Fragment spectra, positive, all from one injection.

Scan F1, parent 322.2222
m/z 57.0338 int 0.04
m/z 69.0701 int 0.04 annotation C5H9+
m/z 97.0650 int 0.15 annotation C6H9O+
m/z 115.0756 int 1.00 annotation C6H11O2+
C15H32NO6+; most likely C15H28O6 as [M+NH4]+. No structure assigned. (p = 0.90). RT 850 s.

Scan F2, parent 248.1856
m/z 58.0654 int 0.05 annotation C3H8N+
m/z 70.0653 int 0.17 annotation C4H8N+
m/z 71.0493 int 0.05 annotation C4H7O+
m/z 88.0759 int 0.88 annotation C4H10NO+
m/z 97.1014 int 0.07 annotation C7H13+
m/z 106.0865 int 0.32 annotation C4H12NO2+
m/z 109.0287 int 0.14 annotation C6H5O2+
m/z 110.0320 int 0.08
m/z 112.0760 int 0.07 annotation C6H10NO+
m/z 125.0964 int 0.05 annotation C8H13O+
m/z 130.0866 int 0.48 annotation C6H12NO2+
m/z 162.0918 int 0.06
m/z 188.0707 int 0.04
m/z 206.0815 int 0.10
m/z 212.1649 int 0.71 annotation C12H22NO2+ loss of 2 H2O
m/z 230.0805 int 0.04
m/z 230.1163 int 0.06
m/z 230.1754 int 1.00 annotation C12H24NO3+ loss of H2O
C12H26NO4+; most likely C12H25NO4 as [M+H]+. No structure assigned. (p = 0.99). RT 853 s.

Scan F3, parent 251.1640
m/z 59.0494 int 0.29
m/z 121.1013 int 0.23 annotation C9H13+
m/z 145.1014 int 0.27 annotation C11H13+
m/z 147.1171 int 0.27 annotation C11H15+
m/z 149.0964 int 0.24 annotation C10H13O+
m/z 163.1119 int 0.25 annotation C11H15O+ loss of C4H8O2
m/z 173.0965 int 0.27 annotation C12H13O+ loss of C3H10O2
m/z 173.1329 int 0.27 annotation C13H17+ loss of C2H6O3
m/z 175.1121 int 0.25 annotation C12H15O+ loss of C3H8O2
m/z 187.1484 int 0.22 annotation C14H19+ loss of CH2O2 + H2O
m/z 191.1070 int 0.38 annotation C12H15O2+ loss of C3H8O
m/z 191.1433 int 0.41 annotation C13H19O+ loss of C2H4O2
m/z 205.1228 int 0.44 annotation C13H17O2+ loss of C2H6O
m/z 205.1590 int 0.36 annotation C14H21O+ loss of CH2O2
m/z 215.1434 int 0.26 annotation C15H19O+ loss of 2 H2O
m/z 233.1175 int 0.39
m/z 233.1538 int 0.70 annotation C15H21O2+ loss of H2O
m/z 251.1643 int 1.00 annotation C15H23O3+ (precursor)
Level 3: related to the [M+H-H2O]+ ion of artemisinin, CC1CCC2C(C)C(=O)OC3OC4(C)CCC1C32OO4, with +H2 -O (-13.9793 Da). Ion formula C15H23O3+. Treat the relationship as a lead only. RT 861 s.

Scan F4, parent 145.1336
m/z 57.0702 int 0.03
m/z 61.0399 int 1.00
m/z 85.1014 int 0.13 annotation C6H13+ loss of CH4N2O
m/z 91.0544 int 0.09
m/z 105.0701 int 0.20
m/z 115.0545 int 0.10
m/z 117.0701 int 0.50
m/z 130.0779 int 0.13
m/z 143.0857 int 0.05
m/z 145.1337 int 0.47 annotation C7H17N2O+ (precursor)
C7H17N2O+; most likely C7H16N2O as [M+H]+. No structure assigned. (p = 0.99). RT 866 s.
Chance of each structure for C7H16N2O [M+H]+: N-hexyl-N-methylnitrous amide, CCCCCCN(C)N=O: 10%; something else: 90%

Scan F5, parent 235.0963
m/z 119.0856 int 0.05 annotation C9H11+
m/z 133.1013 int 0.06 annotation C10H13+
m/z 147.1169 int 0.06 annotation C11H15+ loss of C2O4
m/z 157.1014 int 0.04 annotation C12H13+ loss of CH2O4
m/z 161.0961 int 0.04 annotation C11H13O+ loss of C2H2O3
m/z 171.1170 int 0.04
m/z 175.0756 int 0.04 annotation C11H11O2+ loss of C2H4O2
m/z 175.1119 int 0.11
m/z 175.1484 int 0.06
m/z 177.1274 int 0.05
m/z 189.0912 int 0.05 annotation C12H13O2+ loss of CH2O2
m/z 189.1275 int 0.12
m/z 191.0704 int 0.49 annotation C11H11O3+ loss of C2H4O
m/z 193.1225 int 0.05
m/z 217.0862 int 0.11 annotation C13H13O3+ loss of H2O
m/z 217.1225 int 0.13
m/z 217.1587 int 0.07
m/z 235.0967 int 1.00 annotation C13H15O4+ (precursor)
The ion is C13H15O4+. (p = 1.00). RT 867 s.

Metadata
Mass spectrometer: Q Exactive HF
Preparation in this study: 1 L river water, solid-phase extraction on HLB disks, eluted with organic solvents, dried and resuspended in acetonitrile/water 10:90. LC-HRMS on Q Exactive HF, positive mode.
Method: LC-HRMS Q Exactive HF, positive mode
Material: river surface water
Extract: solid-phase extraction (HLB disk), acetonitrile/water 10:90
Setting: river, Luxembourg monitoring
Data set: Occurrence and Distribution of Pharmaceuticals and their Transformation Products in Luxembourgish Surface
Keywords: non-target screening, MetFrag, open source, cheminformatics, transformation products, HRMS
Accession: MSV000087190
